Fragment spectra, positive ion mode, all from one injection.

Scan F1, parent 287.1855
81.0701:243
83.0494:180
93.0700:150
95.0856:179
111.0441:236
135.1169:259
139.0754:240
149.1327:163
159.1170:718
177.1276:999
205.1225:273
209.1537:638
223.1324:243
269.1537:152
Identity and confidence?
C15H27O5+; most likely C15H26O5 as [M+H]+. No structure assigned. Elutes at 554 s.

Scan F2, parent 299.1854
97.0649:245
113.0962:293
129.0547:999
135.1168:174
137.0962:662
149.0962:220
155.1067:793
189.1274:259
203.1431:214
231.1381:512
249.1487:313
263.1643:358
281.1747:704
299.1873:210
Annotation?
Ion formula C16H27O5+; adduct and structure open. Elutes at 386 s.

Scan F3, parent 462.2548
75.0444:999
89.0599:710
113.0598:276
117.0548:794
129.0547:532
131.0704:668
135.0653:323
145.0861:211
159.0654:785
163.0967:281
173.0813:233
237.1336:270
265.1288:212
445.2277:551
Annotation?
C18H40NO12+; most likely C18H36O12 as [M+NH4]+. No structure assigned. Elutes at 202 s.

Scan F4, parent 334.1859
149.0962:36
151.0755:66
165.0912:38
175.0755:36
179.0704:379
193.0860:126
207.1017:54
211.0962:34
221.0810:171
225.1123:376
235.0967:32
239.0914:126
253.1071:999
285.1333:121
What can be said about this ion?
Fragments: 285.1333 C14H21O6+, 253.1071 C13H17O5+, 239.0914 C12H15O5+, 225.1123 C12H17O4+, 221.0810 C12H13O4+, 179.0704 C10H11O3+. C15H28NO7+; most likely C15H24O7 as [M+NH4]+. No structure assigned. Elutes at 430 s.

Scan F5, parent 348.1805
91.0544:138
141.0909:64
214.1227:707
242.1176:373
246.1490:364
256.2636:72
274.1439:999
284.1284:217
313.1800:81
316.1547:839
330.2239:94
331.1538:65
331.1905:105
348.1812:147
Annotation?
C19H26NO5+; most likely C19H25NO5 as [M+H]+. No structure assigned. Elutes at 519 s.

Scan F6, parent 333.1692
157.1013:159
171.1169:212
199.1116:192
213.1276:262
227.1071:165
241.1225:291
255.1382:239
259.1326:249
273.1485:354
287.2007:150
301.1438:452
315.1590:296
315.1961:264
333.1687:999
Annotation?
Ion formula C19H25O5+; adduct and structure open. Elutes at 553 s.

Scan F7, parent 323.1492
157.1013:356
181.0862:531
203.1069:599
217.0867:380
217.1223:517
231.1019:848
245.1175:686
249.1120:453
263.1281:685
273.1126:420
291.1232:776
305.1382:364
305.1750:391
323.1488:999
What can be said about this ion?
Fragment formulas: 291.1232 C16H19O5+, 231.1019 C14H15O3+. C17H23O6+; most likely C17H22O6 as [M+H]+. No structure assigned. Elutes at 450 s.

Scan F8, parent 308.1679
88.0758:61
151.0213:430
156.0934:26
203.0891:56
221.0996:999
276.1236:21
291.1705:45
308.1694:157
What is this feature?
Peaks explained: 221.0996 C13H17OS+, 151.0213 C8H7OS+. Ion formula C17H26NO2S+; adduct and structure open. Elutes at 319 s.

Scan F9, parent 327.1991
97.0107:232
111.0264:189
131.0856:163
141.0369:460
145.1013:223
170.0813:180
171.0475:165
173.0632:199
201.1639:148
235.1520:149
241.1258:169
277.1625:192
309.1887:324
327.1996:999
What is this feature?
Assigned ions: 309.1887 C18H29O2S+, 277.1625 C17H25OS+, 173.0632 C8H13O2S+, 145.1013 C11H13+, 141.0369 C7H9OS+, 97.0107 C5H5S+. Ion formula C18H31O3S+; adduct and structure open. Elutes at 299 s.

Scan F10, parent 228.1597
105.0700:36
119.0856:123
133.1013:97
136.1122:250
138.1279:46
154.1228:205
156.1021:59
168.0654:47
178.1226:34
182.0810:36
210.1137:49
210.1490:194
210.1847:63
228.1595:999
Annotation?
C12H22NO3+; most likely C12H21NO3 as [M+H]+. No structure assigned. Elutes at 168 s.

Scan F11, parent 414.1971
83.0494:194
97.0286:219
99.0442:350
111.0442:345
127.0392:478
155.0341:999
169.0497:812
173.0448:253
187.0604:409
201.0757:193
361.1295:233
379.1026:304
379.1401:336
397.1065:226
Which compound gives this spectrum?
Peaks explained: 187.0604 C8H11O5+, 169.0497 C8H9O4+, 155.0341 C7H7O4+, 127.0392 C6H7O3+, 111.0442 C6H7O2+, 99.0442 C5H7O2+. C16H32NO11+; most likely C16H28O11 as [M+NH4]+. No structure assigned. Class: Organooxygen compounds. Elutes at 183 s.

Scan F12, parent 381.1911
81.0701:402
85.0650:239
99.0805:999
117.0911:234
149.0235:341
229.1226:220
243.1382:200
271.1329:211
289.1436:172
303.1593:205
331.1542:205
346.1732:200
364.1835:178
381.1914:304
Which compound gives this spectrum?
Main product ions: 229.1226 C15H17O2+, 149.0235 C8H5O3+, 117.0911 C6H13O2+, 99.0805 C6H11O+, 85.0650 C5H9O+, 81.0701 C6H9+. Best ion formula, uncertain: C20H29O7+. Elutes at 506 s.

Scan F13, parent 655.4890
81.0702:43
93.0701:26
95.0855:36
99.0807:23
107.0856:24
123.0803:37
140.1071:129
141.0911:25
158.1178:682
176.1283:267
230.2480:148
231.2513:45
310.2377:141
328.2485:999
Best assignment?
Fragments: 328.2485 C18H34NO4+, 158.1178 C8H16NO2+. Ion formula C36H67N2O8+; adduct and structure open. Elutes at 529 s.

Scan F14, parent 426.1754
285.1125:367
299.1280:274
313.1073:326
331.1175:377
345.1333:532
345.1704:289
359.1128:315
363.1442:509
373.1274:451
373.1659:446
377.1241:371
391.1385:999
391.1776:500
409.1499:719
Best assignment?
C20H28NO9+; most likely C20H24O9 as [M+NH4]+. No structure assigned. Elutes at 307 s.

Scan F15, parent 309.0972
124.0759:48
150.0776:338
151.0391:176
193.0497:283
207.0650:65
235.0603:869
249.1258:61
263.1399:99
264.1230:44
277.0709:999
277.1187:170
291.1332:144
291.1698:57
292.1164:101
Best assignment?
C15H17O7+; most likely C15H16O7 as [M+H]+. No structure assigned. Elutes at 215 s.

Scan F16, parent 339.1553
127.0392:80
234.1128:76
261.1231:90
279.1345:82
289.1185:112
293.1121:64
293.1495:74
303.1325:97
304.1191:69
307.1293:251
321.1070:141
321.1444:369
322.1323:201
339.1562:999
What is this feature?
Ion formula C16H23N2O6+; adduct and structure open. Elutes at 180 s.

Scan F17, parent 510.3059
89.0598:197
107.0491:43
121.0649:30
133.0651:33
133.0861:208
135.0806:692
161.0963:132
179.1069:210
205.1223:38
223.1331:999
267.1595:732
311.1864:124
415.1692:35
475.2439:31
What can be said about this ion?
C27H44NO8+; most likely C27H40O8 as [M+NH4]+. No structure assigned. Class: Benzene and substituted derivatives. Elutes at 496 s.
Chance of each structure for C27H40O8 [M+NH4]+: CC(C)(c1ccc(OCCOCCOCCO)cc1)c1ccc(OCCOCCOCCO)cc1 25%; CC(C)(c1ccc(OCCOCCO)cc1)c1ccc(OCCOCCOCCOCCO)cc1 (in silico) 8%; CCC(c1ccc(OCCOCCOCCO)cc1)c1ccc(OCCOCCOCCO)cc1 4%; none of these 63%

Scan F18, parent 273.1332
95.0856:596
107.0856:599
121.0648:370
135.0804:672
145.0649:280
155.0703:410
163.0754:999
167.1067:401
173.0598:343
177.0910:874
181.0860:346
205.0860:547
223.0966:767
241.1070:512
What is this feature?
C13H21O6+; most likely C13H20O6 as [M+H]+. No structure assigned. Elutes at 423 s.

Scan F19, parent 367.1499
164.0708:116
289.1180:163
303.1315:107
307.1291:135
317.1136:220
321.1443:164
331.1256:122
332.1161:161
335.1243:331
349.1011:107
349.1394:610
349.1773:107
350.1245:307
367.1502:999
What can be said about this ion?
Fragment formulas: 350.1245 C17H20NO7+, 349.1394 C17H21N2O6+, 335.1243 C16H19N2O6+, 321.1443 C16H21N2O5+, 317.1136 C16H17N2O5+, 289.1180 C15H17N2O4+. Ion formula C17H23N2O7+; adduct and structure open. Elutes at 183 s.

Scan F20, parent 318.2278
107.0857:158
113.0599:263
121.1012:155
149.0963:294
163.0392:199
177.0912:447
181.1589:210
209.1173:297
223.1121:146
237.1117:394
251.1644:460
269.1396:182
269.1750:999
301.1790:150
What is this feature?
C16H32NO5+; most likely C16H28O5 as [M+NH4]+. No structure assigned. Elutes at 545 s.

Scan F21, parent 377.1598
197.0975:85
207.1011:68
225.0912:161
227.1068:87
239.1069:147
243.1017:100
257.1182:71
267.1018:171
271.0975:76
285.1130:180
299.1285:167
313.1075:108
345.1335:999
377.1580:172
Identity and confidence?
Peaks explained: 345.1335 C19H21O6+, 299.1285 C18H19O4+, 285.1130 C17H17O4+, 267.1018 C17H15O3+, 239.1069 C16H15O2+, 225.0912 C15H13O2+. Ion formula C20H25O7+; adduct and structure open. Elutes at 555 s.

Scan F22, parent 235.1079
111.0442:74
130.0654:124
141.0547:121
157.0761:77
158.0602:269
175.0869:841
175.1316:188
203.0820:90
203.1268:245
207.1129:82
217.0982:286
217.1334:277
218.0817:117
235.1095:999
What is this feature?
Ion formula C12H15N2O3+; adduct and structure open. Elutes at 162 s.

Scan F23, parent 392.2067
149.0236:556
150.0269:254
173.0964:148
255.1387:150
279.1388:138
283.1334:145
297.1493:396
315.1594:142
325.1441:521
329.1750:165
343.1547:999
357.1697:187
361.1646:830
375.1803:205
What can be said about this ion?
Ion formula C21H30NO6+; adduct and structure open. Elutes at 547 s.

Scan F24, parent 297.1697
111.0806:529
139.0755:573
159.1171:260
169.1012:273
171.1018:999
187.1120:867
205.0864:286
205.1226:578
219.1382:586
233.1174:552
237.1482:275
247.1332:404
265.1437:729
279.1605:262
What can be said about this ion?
Ion formula C16H25O5+; adduct and structure open. Elutes at 488 s.

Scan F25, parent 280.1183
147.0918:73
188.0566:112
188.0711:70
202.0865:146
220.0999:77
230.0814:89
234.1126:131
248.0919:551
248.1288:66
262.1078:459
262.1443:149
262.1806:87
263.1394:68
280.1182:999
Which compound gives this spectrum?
Ion formula C14H18NO5+; adduct and structure open. Elutes at 172 s.

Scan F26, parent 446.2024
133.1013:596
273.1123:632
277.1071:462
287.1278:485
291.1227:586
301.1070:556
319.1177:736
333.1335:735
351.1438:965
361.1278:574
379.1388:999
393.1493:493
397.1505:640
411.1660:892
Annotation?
Fragments: 411.1660 C20H27O9+, 379.1388 C19H23O8+, 351.1438 C18H23O7+, 319.1177 C17H19O6+. C20H32NO10+; most likely C20H28O10 as [M+NH4]+. No structure assigned. Elutes at 377 s.

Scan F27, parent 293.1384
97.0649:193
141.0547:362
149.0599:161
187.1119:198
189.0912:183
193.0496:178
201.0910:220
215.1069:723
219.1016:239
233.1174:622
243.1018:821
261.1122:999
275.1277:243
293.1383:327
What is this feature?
Main product ions: 261.1122 C15H17O4+, 243.1018 C15H15O3+. Ion formula C16H21O5+; adduct and structure open. Elutes at 506 s.

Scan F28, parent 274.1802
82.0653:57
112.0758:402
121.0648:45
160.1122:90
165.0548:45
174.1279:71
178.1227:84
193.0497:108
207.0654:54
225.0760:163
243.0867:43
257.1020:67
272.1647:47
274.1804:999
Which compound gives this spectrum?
Fragment formulas: 178.1227 C11H16NO+, 174.1279 C12H16N+, 160.1122 C11H14N+, 121.0648 C8H9O+, 112.0758 C6H10NO+, 82.0653 C5H8N+. Ion formula C17H24NO2+; adduct and structure open. Elutes at 330 s.

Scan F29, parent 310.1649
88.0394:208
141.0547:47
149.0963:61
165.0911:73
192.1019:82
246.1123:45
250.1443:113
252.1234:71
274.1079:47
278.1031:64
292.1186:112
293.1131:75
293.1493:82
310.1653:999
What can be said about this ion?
Ion formula C16H24NO5+; adduct and structure open. Elutes at 178 s.

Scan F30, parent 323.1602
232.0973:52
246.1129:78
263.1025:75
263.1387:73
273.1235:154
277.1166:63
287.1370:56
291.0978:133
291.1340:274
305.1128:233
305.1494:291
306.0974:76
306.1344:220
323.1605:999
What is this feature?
Ion formula C16H23N2O5+; adduct and structure open. Elutes at 207 s.

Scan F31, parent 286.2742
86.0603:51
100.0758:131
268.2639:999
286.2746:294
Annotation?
Fragments: 268.2639 C17H34NO+, 100.0758 C5H10NO+, 86.0603 C4H8NO+. C17H36NO2+; most likely C17H35NO2 as [M+H]+. No structure assigned. Elutes at 543 s.

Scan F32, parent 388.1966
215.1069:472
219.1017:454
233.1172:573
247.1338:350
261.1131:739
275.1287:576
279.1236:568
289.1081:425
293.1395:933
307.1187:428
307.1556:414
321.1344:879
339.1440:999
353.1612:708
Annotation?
C18H30NO8+; most likely C18H26O8 as [M+NH4]+. No structure assigned. Elutes at 425 s.

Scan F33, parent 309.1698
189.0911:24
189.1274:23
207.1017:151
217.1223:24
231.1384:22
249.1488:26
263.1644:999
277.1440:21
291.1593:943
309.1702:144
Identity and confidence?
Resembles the [M+H]+ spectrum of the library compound (CC(C(=O)O)=C1CCC2(C)CCC(O)C(C)C2C1=O, m/z 267.1591); the precursor differs by +C2H2O. That gives C17H24O5 ([M+H]+). Treat the relationship as a lead only. Elutes at 552 s.

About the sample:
Source given for the study: Ocean Environmental Samples
Mass spectrometer: Q Exactive
Run details: method: Q Exactive LC-MS
Title: 220420 PlumesBlooms EnvMetabOrbi
Tags: Ocean
